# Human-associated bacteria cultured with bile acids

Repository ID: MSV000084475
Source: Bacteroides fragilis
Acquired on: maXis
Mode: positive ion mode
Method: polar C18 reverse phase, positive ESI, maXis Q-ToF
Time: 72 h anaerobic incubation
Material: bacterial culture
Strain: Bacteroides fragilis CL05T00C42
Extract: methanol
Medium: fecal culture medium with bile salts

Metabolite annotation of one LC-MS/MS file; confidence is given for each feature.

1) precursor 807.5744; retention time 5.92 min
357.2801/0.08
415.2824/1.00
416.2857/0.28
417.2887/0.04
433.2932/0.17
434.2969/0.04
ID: Composition C48H80NaO8+; not identified further. Confidence 1.00.
Peaks: 415.2824 C24H40NaO4+

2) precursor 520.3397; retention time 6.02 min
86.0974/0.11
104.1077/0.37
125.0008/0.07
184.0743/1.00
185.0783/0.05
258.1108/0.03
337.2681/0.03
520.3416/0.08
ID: Level 3: LPC 18:2 | C26H50NO7P | [M+H]+.
Peaks: 86.0974 C5H12N+; 104.1077 C5H14NO+; 125.0008 C2H6O4P+; 184.0743 C5H15NO4P+; 520.3416 C26H51NO7P+ precursor

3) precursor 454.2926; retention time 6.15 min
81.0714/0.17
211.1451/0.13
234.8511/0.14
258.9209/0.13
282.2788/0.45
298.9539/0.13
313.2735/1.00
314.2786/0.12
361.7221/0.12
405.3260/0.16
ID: LPE 16:0, C21H44NO7P, [M+H]+; lysophosphatidylethanolamine by its class-specific fragments.

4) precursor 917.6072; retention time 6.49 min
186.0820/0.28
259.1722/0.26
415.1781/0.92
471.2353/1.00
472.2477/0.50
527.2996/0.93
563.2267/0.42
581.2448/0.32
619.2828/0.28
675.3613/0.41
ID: Unassigned.

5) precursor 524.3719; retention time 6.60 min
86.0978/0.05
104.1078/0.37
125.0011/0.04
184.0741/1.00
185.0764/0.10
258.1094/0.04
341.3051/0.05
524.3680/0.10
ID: lysophosphatidylcholine; LPC 18:0; C26H54NO7P; [M+H]+. Branching and the place of the chain on the backbone are not determined.
Peaks: 86.0978 C5H12N+; 104.1078 C5H14NO+; 184.0741 C5H15NO4P+; 341.3051 C21H41O3+ loss of C5H14NO4P; 524.3680 C26H55NO7P+ precursor

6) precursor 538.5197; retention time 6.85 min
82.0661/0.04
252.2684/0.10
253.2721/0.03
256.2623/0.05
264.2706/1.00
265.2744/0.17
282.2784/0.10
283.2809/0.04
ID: ceramide; Cer 18:1;O2/16:0; C34H67NO3; [M+H]+.
Peaks: 82.0661 C5H8N+; 252.2684 C17H34N+; 264.2706 C18H34N+

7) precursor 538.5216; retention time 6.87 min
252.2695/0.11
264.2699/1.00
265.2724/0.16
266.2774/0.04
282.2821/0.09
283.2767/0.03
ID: ceramide; Cer 18:1;O2/16:0; C34H67NO3; [M+H]+.
Peaks: 252.2695 C17H34N+; 264.2699 C18H34N+; 282.2821 C18H36NO+

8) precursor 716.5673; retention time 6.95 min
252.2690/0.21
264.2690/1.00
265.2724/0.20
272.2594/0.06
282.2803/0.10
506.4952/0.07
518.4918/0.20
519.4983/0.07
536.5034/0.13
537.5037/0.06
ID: C40H78NO9+; most likely C40H77NO9 as [M+H]+. No structure assigned. Confidence 1.00.
Peaks: 252.2690 C17H34N+; 264.2690 C18H34N+; 272.2594 C16H34NO2+; 282.2803 C18H36NO+; 506.4952 C33H64NO2+; 519.4983 C38H63+ loss of C2H15NO9; 536.5034 C34H66NO3+ loss of C6H12O6; 537.5037 C38H65O+ loss of C2H13NO8
